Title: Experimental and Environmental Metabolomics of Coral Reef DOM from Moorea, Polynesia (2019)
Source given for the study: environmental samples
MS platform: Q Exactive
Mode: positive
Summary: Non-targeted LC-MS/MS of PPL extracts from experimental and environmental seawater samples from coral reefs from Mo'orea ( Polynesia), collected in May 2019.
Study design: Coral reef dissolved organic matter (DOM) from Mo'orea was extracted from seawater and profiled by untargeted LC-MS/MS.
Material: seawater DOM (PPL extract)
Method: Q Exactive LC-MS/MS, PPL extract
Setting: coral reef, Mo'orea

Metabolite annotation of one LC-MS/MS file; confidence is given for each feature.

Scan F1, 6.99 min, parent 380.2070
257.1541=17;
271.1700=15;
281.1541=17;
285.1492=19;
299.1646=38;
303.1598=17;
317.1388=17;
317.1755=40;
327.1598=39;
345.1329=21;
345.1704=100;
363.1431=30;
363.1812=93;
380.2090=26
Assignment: C20H30NO6+; most likely C20H26O6 as [M+NH4]+. No structure assigned. Estimated probability 0.98.
Annotated peaks: 380.2090 precursor | 363.1812 C20H27O6+ loss of NH3 | 345.1704 C20H25O5+ loss of H2O + NH3 | 327.1598 C20H23O4+ loss of 2 H2O + NH3 | 317.1755 C19H25O4+ loss of CH5NO2 | 317.1388 C18H21O5+ loss of C2H9NO | 303.1598 C18H23O4+ loss of C2H7NO2 | 299.1646 C19H23O3+ loss of CH7NO3 | 285.1492 C18H21O3+ loss of C2H9NO3 | 281.1541 C19H21O2+ loss of CH9NO4 | 271.1700 C18H23O2+ | 257.1541 C17H21O2+

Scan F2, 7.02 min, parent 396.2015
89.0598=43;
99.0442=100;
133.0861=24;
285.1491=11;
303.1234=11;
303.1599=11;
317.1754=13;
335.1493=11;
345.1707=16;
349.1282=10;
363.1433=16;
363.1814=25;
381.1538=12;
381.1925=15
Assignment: C20H30NO7+; most likely C20H26O7 as [M+NH4]+. No structure assigned. Estimated probability 0.96.
Annotated peaks: 335.1493 C18H23O6+ loss of C2H7NO | 317.1754 C19H25O4+ loss of CH5NO3 | 303.1599 C18H23O4+ loss of C2H7NO3 | 303.1234 C17H19O5+ loss of C3H11NO2 | 285.1491 C18H21O3+ | 133.0861 C6H13O3+ | 99.0442 C5H7O2+ | 89.0598 C4H9O2+

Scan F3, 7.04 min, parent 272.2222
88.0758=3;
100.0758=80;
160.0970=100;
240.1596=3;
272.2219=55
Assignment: C15H30NO3+; most likely C15H29NO3 as [M+H]+. No structure assigned. Estimated probability 0.98.
Annotated peaks: 272.2219 precursor | 160.0970 C7H14NO3+ | 100.0758 C5H10NO+

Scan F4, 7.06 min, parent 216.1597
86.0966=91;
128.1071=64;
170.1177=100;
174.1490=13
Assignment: Ethyl 3-(N-butylacetamido)propionate, CCCCN(CCC(=O)OCC)C(C)=O; C11H21NO3, [M+H]+. No standard was run. Likely class: Carboxylic acids and derivatives. Estimated probability 0.96.
Ranked candidates for C11H21NO3 [M+H]+: Ethyl 3-(N-butylacetamido)propionate, CCCCN(CCC(=O)OCC)C(C)=O (96%) | other (4%)
Annotated peaks: 174.1490 C9H20NO2+ loss of C2H2O | 170.1177 C9H16NO2+ loss of C2H6O | 128.1071 C7H14NO+ (piece *CN(CCCC)C(C)=O) | 86.0966 C5H12N+

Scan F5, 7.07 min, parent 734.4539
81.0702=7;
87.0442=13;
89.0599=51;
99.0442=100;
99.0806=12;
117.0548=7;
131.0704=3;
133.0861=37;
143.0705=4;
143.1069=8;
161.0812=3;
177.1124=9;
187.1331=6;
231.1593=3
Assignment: C33H68NO16+; most likely C33H64O16 as [M+NH4]+. No structure assigned. Estimated probability 0.97.
Annotated peaks: 187.1331 C10H19O3+ | 177.1124 C8H17O4+ | 143.1069 C8H15O2+ | 133.0861 C6H13O3+ | 117.0548 C5H9O3+ | 99.0806 C6H11O+ | 99.0442 C5H7O2+ | 89.0599 C4H9O2+ | 87.0442 C4H7O2+ | 81.0702 C6H9+

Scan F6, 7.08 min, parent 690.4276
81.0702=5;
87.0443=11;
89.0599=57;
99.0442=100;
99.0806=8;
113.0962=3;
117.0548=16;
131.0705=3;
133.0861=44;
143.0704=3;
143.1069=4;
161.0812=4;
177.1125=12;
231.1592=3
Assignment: C31H64NO15+; most likely C31H60O15 as [M+NH4]+. No structure assigned. Likely class: Organooxygen compounds. Estimated probability 0.99.
Ranked candidates for C31H60O15 [M+NH4]+: C#CCOCCOCCOCCOCCOCCOCCOCCOCCOCCOCCOCCOCCOCCOCCO (19%) | C=CC(=O)OCCOCCOCCOCCOCCOCCOCCOCCOCCOCCOCCOCCOCCOCC (6%) | other (75%)
Annotated peaks: 177.1125 C8H17O4+ | 133.0861 C6H13O3+ | 117.0548 C5H9O3+ | 99.0806 C6H11O+ | 99.0442 C5H7O2+ | 89.0599 C4H9O2+ | 87.0443 C4H7O2+ | 81.0702 C6H9+

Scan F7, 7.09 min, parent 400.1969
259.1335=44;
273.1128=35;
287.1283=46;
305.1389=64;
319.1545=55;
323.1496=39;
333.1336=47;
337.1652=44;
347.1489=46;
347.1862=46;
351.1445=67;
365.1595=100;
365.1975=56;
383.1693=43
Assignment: Composition C19H30NO8+; not identified further. Estimated probability 1.00.
Annotated peaks: 383.1693 C19H27O8+ loss of NH3 | 365.1595 C19H25O7+ loss of H2O + NH3 | 351.1445 C18H23O7+ loss of CH7NO | 347.1489 C19H23O6+ loss of 2 H2O + NH3 | 337.1652 C18H25O6+ loss of CH5NO2 | 333.1336 C18H21O6+ loss of CH9NO2 | 323.1496 C17H23O6+ loss of C2H7NO2 | 319.1545 C18H23O5+ loss of CH7NO3 | 305.1389 C17H21O5+ loss of C2H9NO3 | 287.1283 C17H19O4+ | 273.1128 C16H17O4+ | 259.1335 C16H19O3+

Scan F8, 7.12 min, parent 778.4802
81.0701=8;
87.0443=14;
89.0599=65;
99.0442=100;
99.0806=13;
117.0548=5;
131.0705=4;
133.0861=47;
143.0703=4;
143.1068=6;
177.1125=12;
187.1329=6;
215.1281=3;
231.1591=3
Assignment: C35H72NO17+; most likely C35H68O17 as [M+NH4]+. No structure assigned. Estimated probability 0.99.
Ranked candidates for C35H68O17 [M+NH4]+: C#CCOCCOCCOCCOCCOCCOCCOCCOCCOCCOCCOCCOCCOCCOCCOCCOCCO (16%) | other (84%)
Annotated peaks: 187.1329 C10H19O3+ | 177.1125 C8H17O4+ | 143.1068 C8H15O2+ | 133.0861 C6H13O3+ | 117.0548 C5H9O3+ | 99.0806 C6H11O+ | 99.0442 C5H7O2+ | 89.0599 C4H9O2+ | 87.0443 C4H7O2+ | 81.0701 C6H9+

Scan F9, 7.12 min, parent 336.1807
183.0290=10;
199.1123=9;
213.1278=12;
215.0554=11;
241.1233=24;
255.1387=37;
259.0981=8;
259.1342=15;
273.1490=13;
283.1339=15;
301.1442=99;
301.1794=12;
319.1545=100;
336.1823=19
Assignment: C18H26NO5+; most likely C18H22O5 as [M+NH4]+. No structure assigned. Estimated probability 0.97.
Annotated peaks: 336.1823 precursor | 319.1545 C18H23O5+ loss of NH3 | 301.1442 C18H21O4+ loss of H2O + NH3 | 283.1339 C18H19O3+ loss of 2 H2O + NH3 | 273.1490 C17H21O3+ loss of CH5NO2 | 255.1387 C17H19O2+ loss of CH7NO3 | 241.1233 C16H17O2+ loss of C2H9NO3 | 213.1278 C15H17O+ | 199.1123 C14H15O+ | 183.0290 C8H7O5+

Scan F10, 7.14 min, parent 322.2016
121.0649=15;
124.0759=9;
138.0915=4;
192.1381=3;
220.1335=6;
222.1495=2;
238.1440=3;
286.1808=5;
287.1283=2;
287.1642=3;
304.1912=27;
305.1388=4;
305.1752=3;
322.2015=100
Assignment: Composition C18H28NO4+; not identified further. Estimated probability 1.00.
Annotated peaks: 322.2015 precursor | 305.1752 C18H25O4+ loss of NH3 | 304.1912 C18H26NO3+ loss of H2O | 287.1642 C18H23O3+ loss of H2O + NH3 | 286.1808 C18H24NO2+ loss of 2 H2O | 238.1440 C13H20NO3+ loss of C5H8O | 222.1495 C13H20NO2+ | 220.1335 C13H18NO2+ | 192.1381 C12H18NO+ | 138.0915 C8H12NO+ | 124.0759 C7H10NO+ | 121.0649 C8H9O+

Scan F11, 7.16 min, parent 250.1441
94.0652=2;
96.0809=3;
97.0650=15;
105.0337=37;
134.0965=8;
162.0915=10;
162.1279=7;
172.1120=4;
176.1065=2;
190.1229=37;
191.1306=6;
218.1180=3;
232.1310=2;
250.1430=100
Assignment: Composition C14H20NO3+; not identified further. Estimated probability 0.99.
Annotated peaks: 250.1430 precursor | 218.1180 C13H16NO2+ loss of CH4O | 191.1306 C12H17NO+• | 190.1229 C12H16NO+ loss of C2H4O2 | 176.1065 C11H14NO+ loss of C3H6O2 | 172.1120 C12H14N+ loss of C2H6O3 | 162.1279 C11H16N+ loss of C3H4O3 | 162.0915 C10H12NO+ loss of C4H8O2 | 134.0965 C9H12N+ | 105.0337 C7H5O+ | 97.0650 C6H9O+ | 96.0809 C6H10N+ | 94.0652 C6H8N+

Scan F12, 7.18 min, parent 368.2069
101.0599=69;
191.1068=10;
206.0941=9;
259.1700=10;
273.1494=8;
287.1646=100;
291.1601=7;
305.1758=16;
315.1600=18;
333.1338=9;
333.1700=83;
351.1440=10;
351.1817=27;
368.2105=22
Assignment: C19H30NO6+; most likely C19H26O6 as [M+NH4]+. No structure assigned. Estimated probability 0.95.
Annotated peaks: 368.2105 precursor | 351.1817 C19H27O6+ loss of NH3 | 333.1700 C19H25O5+ loss of H2O + NH3 | 315.1600 C19H23O4+ loss of 2 H2O + NH3 | 305.1758 C18H25O4+ loss of CH5NO2 | 291.1601 C17H23O4+ loss of C2H7NO2 | 287.1646 C18H23O3+ loss of CH7NO3 | 273.1494 C17H21O3+ loss of C2H9NO3 | 259.1700 C17H23O2+ | 191.1068 C12H15O2+ | 101.0599 C5H9O2+
